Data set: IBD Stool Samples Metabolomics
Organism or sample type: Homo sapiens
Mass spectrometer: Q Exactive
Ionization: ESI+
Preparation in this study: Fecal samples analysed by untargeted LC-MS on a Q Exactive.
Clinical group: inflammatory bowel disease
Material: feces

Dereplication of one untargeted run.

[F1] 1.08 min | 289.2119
strong (>30%): 72.0811 [C4H10N+] 81.0337 [C5H5O+] 84.0810 [C5H10N+] 130.0867 [C6H12NO2+] 289.2124 [precursor]
medium (5-30%): 70.0655 [C4H8N+] 74.0602 [C3H8NO+] 86.0966 [C5H12N+] 118.0865 [C5H12NO2+] 120.0811 [C8H10N+] 124.1125 [C8H14N+] 127.0393 [C6H7O3+] 129.1026 [C6H13N2O+] 132.1022 [C6H14NO2+] 142.1229 [C8H16NO+] 143.1182 [C7H15N2O+] 144.1023 [C7H14NO2+] 171.1131 [C8H15N2O2+] 187.1446 [C9H19N2O2+] 189.1239 [C8H17N2O3+] 205.1551 [C9H21N2O3+] 271.2020 [C14H27N2O3+]
Annotation?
Ion C14H29N2O4+, likely [M+H]+ of C14H28N2O4; structure open.

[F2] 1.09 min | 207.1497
strong (>30%): 72.0811 [C4H10N+] 190.1230 [C12H16NO+] 207.1495 [precursor]
medium (5-30%): 91.0542 [C7H7+] 120.0810 [C8H10N+] 191.1264
weak (<5%): 73.0844 136.0761
What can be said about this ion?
Ion C12H19N2O+, likely [M+H]+ of C12H18N2O; structure open.
Ranked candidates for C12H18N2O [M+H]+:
- N-(4-aminobutyl)-2-phenylacetamide, NCCCCNC(=O)Cc1ccccc1 (in silico), p=0.22
- other, p=0.78

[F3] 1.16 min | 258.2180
strong (>30%): 86.0966 [C5H12N+] 103.1231 [C5H15N2+] 128.1073 [C7H14NO+] 258.2177 [precursor]
medium (5-30%): 87.0999 114.1280 [C7H16N+] 156.1021 [C8H14NO2+]
weak (<5%): 72.0811 104.1264 129.1106 170.0562 240.2071
Best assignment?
Ion C13H28N3O2+, likely [M+H]+ of C13H27N3O2; structure open.
Ranked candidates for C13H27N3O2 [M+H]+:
- CC(=O)NC(CC(C)C)C(=O)NCCCCCN (in silico), p=0.10
- CCC(C)C(NC(C)=O)C(=O)NCCCCCN (in silico), p=0.08
- other, p=0.82

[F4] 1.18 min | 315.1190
strong (>30%): 116.0709 [C5H10NO2+] 173.1288 265.0822 [C12H13N2O5+]
medium (5-30%): 70.0655 [C4H8N+] 72.0811 [C4H10N+] 84.0809 [C5H10N+] 86.0966 [C5H12N+] 114.0665 129.1025 [C6H13N2O+] 162.0789 201.1242 [C9H17N2O3+] 215.1390 [C10H19N2O3+] 219.0767 [C11H11N2O3+] 239.1030 [C11H15N2O4+] 266.0857 285.1084 [C12H17N2O6+] 315.1190 [precursor]
weak (<5%): 157.0974 [C7H13N2O2+] 175.0869 [C10H11N2O+] 191.0820 [C10H11N2O2+] 251.1027 [C12H15N2O4+] 269.1133 [C12H17N2O5+]
Identity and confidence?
Ion C13H19N2O7+, likely [M+H]+ of C13H18N2O7; structure open.

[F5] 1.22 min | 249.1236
strong (>30%): 137.0602 [C8H9O2+] 144.0812 [C10H10N+] 158.0966 [C11H12N+] 172.0759 [C11H10NO+] 214.0869 [C13H12NO2+] 231.1131 [C13H15N2O2+] 232.0971 [C13H14NO3+] 233.0843
medium (5-30%): 70.0655 [C4H8N+] 72.0811 [C4H10N+] 84.0810 [C5H10N+] 86.0966 [C5H12N+] 109.0651 [C7H9O+] 130.0655 [C9H8N+] 155.0705 [C8H11O3+] 159.1000 168.0810 [C12H10N+] 173.0809 188.0713 [C11H10NO2+] 215.0907 233.1002 249.1231 [precursor]
Which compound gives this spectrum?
The ion is C13H17N2O3+.
